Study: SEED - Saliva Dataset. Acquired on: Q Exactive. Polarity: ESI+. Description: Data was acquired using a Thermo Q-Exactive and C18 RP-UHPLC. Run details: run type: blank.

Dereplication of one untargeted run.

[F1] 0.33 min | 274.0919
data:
- [121.0285, 999, "C7H5O2+"]
- [167.0343, 415, "C8H7O4+"]
- [197.0446, 377, "C9H9O5+ (C2H7NO2 lost)"]
- [151.0397, 206, "C8H7O3+"]
- [274.0911, 194, "C11H16NO7+ precursor"]
- [60.0448, 176, "C2H6NO+"]
- [179.0337, 153, "C9H7O4+ (C2H9NO3 lost)"]
- [70.0656, 137, "C4H8N+"]
- [196.0606, 128, "C9H10NO4+ (C2H6O3 lost)"]
- [116.0706, 112, "C5H10NO2+"]
Assignment: The ion is C11H16NO7+. Class: Organooxygen compounds.

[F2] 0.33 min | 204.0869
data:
- [85.0285, 999, "C4H5O2+"]
- [116.0707, 503, "C5H10NO2+ (C3H4O3 lost)"]
- [138.0550, 484, "C7H8NO2+ (CH6O3 lost)"]
- [60.0449, 189, "C2H6NO+"]
- [126.0551, 180, "C6H8NO2+ (C2H6O3 lost)"]
- [60.0813, 166, "C3H10N+"]
- [144.0656, 163, "C6H10NO3+ (C2H4O2 lost)"]
- [145.0497, 154, "C6H9O4+ (C2H5NO lost)"]
- [128.9509, 153]
- [146.9615, 130]
Assignment: The ion is C8H14NO5+.

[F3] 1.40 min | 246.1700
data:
- [85.0285, 999, "C4H5O2+"]
- [86.0966, 884, "C5H12N+"]
- [246.1693, 418, "C12H24NO4+ precursor"]
- [187.0968, 77, "C9H15O4+ (C3H9N lost)"]
- [139.0733, 55]
- [85.0645, 50, "C5H9O+"]
Assignment: The ion is C12H24NO4+.

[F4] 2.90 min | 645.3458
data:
- [70.0655, 999, "C4H8N+"]
- [86.0965, 535, "C5H12N+"]
- [167.0820, 445, "C8H11N2O2+"]
- [429.2712, 347]
- [185.0920, 335, "C8H13N2O3+"]
- [157.0969, 259, "C7H13N2O2+"]
- [280.1649, 210]
- [365.1474, 128]
- [383.1566, 127]
- [245.1855, 121, "C12H25N2O3+"]
Assignment: Likely formula C28H48N6O11 ([M+H]+, ion C28H49N6O11+).

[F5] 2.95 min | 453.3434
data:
- [453.3440, 999, "C24H45N4O4+ precursor"]
- [435.3327, 660, "C24H43N4O3+ (H2O lost)"]
- [322.2492, 380]
- [209.1654, 367, "C12H21N2O+"]
- [114.0913, 355, "C6H12NO+"]
- [96.0806, 158, "C6H10N+"]
- [228.1592, 139, "C12H22NO3+"]
- [226.1922, 71, "C12H24N3O+"]
- [436.3349, 53]
- [323.2513, 49]
Assignment: The ion is C24H45N4O4+. Class: Lactams.

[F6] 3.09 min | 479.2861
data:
- [86.0966, 999, "C5H12N+"]
- [120.0808, 530, "C8H10N+"]
- [261.1594, 406, "C15H21N2O2+"]
- [233.1651, 380, "C14H21N2O+"]
- [219.1338, 191, "C9H19N2O4+"]
Assignment: The ion is C24H39N4O6+. Class: Polypeptides.

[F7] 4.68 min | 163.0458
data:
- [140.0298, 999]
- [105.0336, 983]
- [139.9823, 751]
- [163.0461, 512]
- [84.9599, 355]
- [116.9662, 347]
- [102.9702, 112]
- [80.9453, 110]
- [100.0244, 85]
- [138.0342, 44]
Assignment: Not annotated.

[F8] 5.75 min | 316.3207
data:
- [316.3208, 999, "C19H42NO2+ precursor"]
- [106.0864, 269]
- [88.0757, 128]
- [57.0703, 78, "C4H9+"]
- [149.0594, 70]
- [71.0858, 59, "C5H11+"]
- [70.0655, 55]
- [150.0628, 31]
- [85.1012, 22, "C6H13+"]
- [252.8952, 18]
Assignment: The ion is C19H42NO2+.

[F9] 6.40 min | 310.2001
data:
- [293.1742, 999, "C17H25O4+ (NH3 lost)"]
- [294.1773, 144]
- [237.1119, 134, "C13H17O4+ (C4H11N lost)"]
Assignment: The ion is C17H28NO4+.

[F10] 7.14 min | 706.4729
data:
- [73.0287, 999, "C3H5O2+"]
- [89.0599, 282, "C4H9O2+"]
- [71.0857, 218, "C5H11+"]
- [247.2058, 130, "C17H27O+"]
- [85.1014, 95, "C6H13+"]
- [121.0650, 90, "C8H9O+"]
- [165.0914, 83, "C10H13O2+"]
- [133.0853, 80, "C6H13O3+"]
- [584.1341, 73]
- [291.2323, 72, "C19H31O2+"]
Assignment: Likely formula C36H64O12 ([M+NH4]+, ion C36H68NO12+).
Structure candidates for C36H64O12 [M+NH4]+, most likely first: CCCCCCCCCc1ccc(OCCOCCOCCOCCOCCOCCOCCOCCOCCOCCOC=O)cc1 (in silico) 0.15 | CCCCCCCCCc1ccc(OCCOCCOCCOCCOCCOCCOCCOCCOCCOCC(=O)OC)cc1 0.08 | CCCCCCCCCc1ccc(OCCOCCOCCOCCOCCOCCOCCOCCOCCOCCC(=O)O)cc1 0.07 | none of these 0.70

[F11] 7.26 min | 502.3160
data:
- [133.1012, 999, "C10H13+"]
- [149.0962, 303, "C10H13O+"]
- [171.1017, 167, "C9H15O3+"]
- [189.1124, 128, "C9H17O4+"]
- [111.0804, 99]
- [85.0650, 93, "C5H9O+"]
- [153.0911, 75, "C9H13O2+"]
- [91.0543, 68, "C7H7+"]
- [127.0755, 68]
- [57.0703, 53]
Assignment: Level 3: C29H40O6 | [M+NH4]+ | CCCc1ccc(C2OC(C(O)CO)C3OC(c4ccc(CCC)cc4)OC(CCC)C3O2)cc1 or isomer

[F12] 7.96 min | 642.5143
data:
- [89.0598, 999, "C4H9O2+"]
- [133.0859, 562, "C6H13O3+"]
- [71.0859, 275, "C5H11+"]
- [57.0704, 256, "C4H9+"]
- [85.1012, 216, "C6H13+"]
- [177.1127, 119, "C8H17O4+"]
- [558.9563, 71]
- [299.2976, 58, "C19H39O2+"]
- [73.0652, 54, "C4H9O+"]
- [197.8666, 53]
Assignment: Likely formula C33H68O10 ([M+NH4]+, ion C33H72NO10+). Class: Organooxygen compounds.
Structure candidates for C33H68O10 [M+NH4]+, most likely first: CCCCCCCCCCCCCCCOCCOCCOCCOCCOCCOCCOCCOCCOCCO 0.30 | none of these 0.70

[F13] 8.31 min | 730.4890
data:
- [323.1489, 999, "C17H23O6+"]
- [379.2121, 693, "C21H31O6+"]
- [163.1118, 362, "C11H15O+"]
- [471.1936, 251]
- [415.1771, 246, "C23H27O7+"]
- [83.0492, 241, "C5H7O+"]
- [107.0492, 227, "C7H7O+"]
- [219.1748, 215, "C15H23O+"]
- [489.2126, 163, "C26H33O9+"]
- [149.0601, 71, "C9H9O2+"]
Assignment: Likely formula C42H64O9 ([M+NH4]+, ion C42H68NO9+). Class: Benzene and substituted derivatives.
Structure candidates for C42H64O9 [M+NH4]+, most likely first: CCC(=O)OCC(CO)(COC(=O)CCc1cc(C(C)(C)C)c(O)c(C(C)(C)C)c1)COC(=O)CCc1cc(C(C)(C)C)c(O)c(C(C)(C)C)c1 (in silico) 0.12 | CC(C)(C)c1cc(CCC(=O)OCC(CO)(COCC2CO2)COC(=O)CCc2cc(C(C)(C)C)c(O)c(C(C)(C)C)c2)cc(C(C)(C)C)c1O (in silico) 0.08 | none of these 0.80

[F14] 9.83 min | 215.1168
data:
- [173.0821, 999]
- [174.0898, 610, "C11H12NO+ (C2H3N lost)"]
- [133.0634, 344, "C9H9O+ (C4H6N2 lost)"]
- [92.0568, 82]
- [92.0370, 79]
- [59.0511, 69, "C3H7O+"]
- [64.0890, 66]
Assignment: The ion is best explained as C13H15N2O+.

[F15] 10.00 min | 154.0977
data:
- [112.0872, 999, "C5H10N3+ (C2H2O lost)"]
- [111.0794, 570]
- [83.0605, 408, "C4H7N2+ (C3H5NO lost)"]
- [95.0604, 392, "C5H7N2+ (C2H5NO lost)"]
- [136.0867, 344, "C7H10N3+ (H2O lost)"]
- [154.0973, 322, "C7H12N3O+ precursor"]
- [111.0915, 221, "C6H11N2+ (HNCO lost)"]
- [71.0609, 149, "C3H7N2+ (C4H5NO lost)"]
- [110.0711, 131, "C5H8N3+ (C2H4O lost)"]
- [59.0609, 98, "C2H7N2+ (C5H5NO lost)"]
Assignment: Likely formula C7H11N3O ([M+H]+, ion C7H12N3O+).
Structure candidates for C7H11N3O [M+H]+, most likely first: N-Acetylhistamine, CC(=O)NCCc1c[nH]cn1 0.18 | none of these 0.82

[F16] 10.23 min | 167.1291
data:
- [125.0823, 999, "C5H9N4+ (C3H6 lost)"]
- [124.0871, 906, "C6H10N3+ (C2H5N lost)"]
- [125.0906, 150]
- [123.0746, 112]
- [83.0604, 96, "C4H7N2+ (C4H8N2 lost)"]
- [107.0604, 71, "C6H7N2+ (C2H8N2 lost)"]
- [122.0713, 62, "C6H8N3+ (C2H7N lost)"]
- [126.0859, 56]
Assignment: The ion is C8H15N4+.

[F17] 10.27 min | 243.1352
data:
- [202.1088, 999, "C10H12N5+ (C2H3N lost)"]
- [220.1194, 747]
- [161.0822, 689, "C8H9N4+ (C4H6N2 lost)"]
- [179.0934, 413]
- [107.9670, 85]
- [243.1355, 73, "C12H15N6+ precursor"]
- [202.2441, 61]
- [66.0056, 52]
- [155.1541, 51]
- [59.0790, 50]
Assignment: The ion is C12H15N6+. Another ion of the same compound would help confirm this.

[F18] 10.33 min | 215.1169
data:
- [173.0822, 999]
- [174.0899, 473, "C11H12NO+ (C2H3N lost)"]
- [132.0556, 416]
- [133.0634, 265, "C9H9O+ (C4H6N2 lost)"]
- [150.1025, 119]
- [92.0369, 95]
- [102.0802, 68]
- [72.9834, 68]
- [175.0950, 65]
- [128.9246, 56]
Assignment: Precursor ion composition C13H15N2O+; no structure assigned.

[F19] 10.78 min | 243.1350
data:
- [202.1086, 999, "C10H12N5+ (C2H3N lost)"]
- [220.1194, 737]
- [161.0819, 670, "C8H9N4+ (C4H6N2 lost)"]
- [179.0932, 453]
- [243.1351, 311, "C12H15N6+ precursor"]
- [107.9663, 103]
- [120.0552, 90, "C6H6N3+"]
Assignment: The ion is C12H15N6+. Another ion of the same compound would help confirm this.

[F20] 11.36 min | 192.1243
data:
- [149.0824, 999, "C7H9N4+ (C2H5N lost)"]
- [150.0855, 296]
- [122.0710, 98, "C6H8N3+ (C3H6N2 lost)"]
- [107.0608, 98, "C6H7N2+ (C3H7N3 lost)"]
- [151.0981, 86, "C7H11N4+ (C2H3N lost)"]
- [150.1028, 78, "C8H12N3+ (CH2N2 lost)"]
- [110.0026, 77]
- [63.9370, 67]
Assignment: The ion is C9H14N5+.

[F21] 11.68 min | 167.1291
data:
- [125.0822, 999, "C5H9N4+ (C3H6 lost)"]
- [124.0870, 992, "C6H10N3+ (C2H5N lost)"]
- [125.0904, 164]
- [123.0751, 150]
- [122.0709, 97, "C6H8N3+ (C2H7N lost)"]
- [107.0605, 77, "C6H7N2+ (C2H8N2 lost)"]
- [83.0605, 76, "C4H7N2+ (C4H8N2 lost)"]
- [148.0867, 70]
- [109.0760, 60, "C6H9N2+ (C2H6N2 lost)"]
Assignment: The ion is C8H15N4+.

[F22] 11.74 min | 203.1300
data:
- [203.1307, 999, "C11H15N4+ precursor"]
- [122.0714, 202, "C6H8N3+ (C5H7N lost)"]
- [186.1021, 160, "C11H12N3+ (NH3 lost)"]
- [162.1025, 156, "C9H12N3+ (C2H3N lost)"]
- [162.9072, 148]
- [138.0549, 116]
- [187.0984, 116, "C10H11N4+ (CH4 lost)"]
- [161.0825, 104, "C8H9N4+ (C3H6 lost)"]
- [163.0978, 103, "C8H11N4+ (C3H4 lost)"]
- [146.0715, 86, "C8H8N3+ (C3H7N lost)"]
Assignment: The ion is C11H15N4+.
